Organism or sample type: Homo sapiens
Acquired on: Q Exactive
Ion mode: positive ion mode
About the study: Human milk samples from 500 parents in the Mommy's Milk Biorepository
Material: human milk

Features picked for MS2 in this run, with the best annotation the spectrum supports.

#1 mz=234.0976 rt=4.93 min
peak_list = [(73.0288,100,"C3H5O2+"),(111.0440,5,"C6H7O2+"),(155.0703,7,"C8H11O3+ (CH5NO3 lost)"),(173.0810,12,"C8H13O4+ (CH3NO2 lost)"),(188.0919,42,"C8H14NO4+ (CH2O2 lost)"),(189.0952,5),(217.1074,13),(234.0972,19,"C9H16NO6+ (precursor)")]
Which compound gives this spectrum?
Ion formula C9H16NO6+; adduct and structure open. (p = 0.97).
Chance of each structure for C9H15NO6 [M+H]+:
2-[bis(2-formyloxyethyl)amino]ethyl formate, O=COCCN(CCOC=O)CCOC=O 17%
2-[(1-carboxy-2-methylpropyl)amino]butanedioic acid, CC(C)C(NC(CC(=O)O)C(=O)O)C(=O)O 4%
2-[[(1S)-1-carboxyethyl]amino]hexanedioic acid, CC(NC(CCCC(=O)O)C(=O)O)C(=O)O 3%
something else 76%

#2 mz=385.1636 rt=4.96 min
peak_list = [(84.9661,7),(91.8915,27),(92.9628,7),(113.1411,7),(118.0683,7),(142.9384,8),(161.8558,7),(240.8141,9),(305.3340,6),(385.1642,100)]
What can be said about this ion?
No confident match or formula.

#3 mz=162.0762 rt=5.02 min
peak_list = [(60.0449,4,"C2H6NO+"),(70.0655,11,"C4H8N+ (C2H4O4 lost)"),(72.0447,7,"C3H6NO+ (C3H6O3 lost)"),(73.0287,64,"C3H5O2+ (C3H7NO2 lost)"),(85.0286,5,"C4H5O2+ (C2H7NO2 lost)"),(88.0759,8,"C4H10NO+ (C2H2O3 lost)"),(91.8918,5),(96.0445,5,"C5H6NO+ (CH6O3 lost)"),(116.0707,100,"C5H10NO2+ (CH2O2 lost)"),(117.0740,5),(134.0812,5,"C5H12NO3+ (CO lost)"),(144.0657,16,"C6H10NO3+ (H2O lost)"),(162.0760,11,"C6H12NO4+ (precursor)")]
What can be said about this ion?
Ion formula C6H12NO4+; adduct and structure open. (p = 1.00)
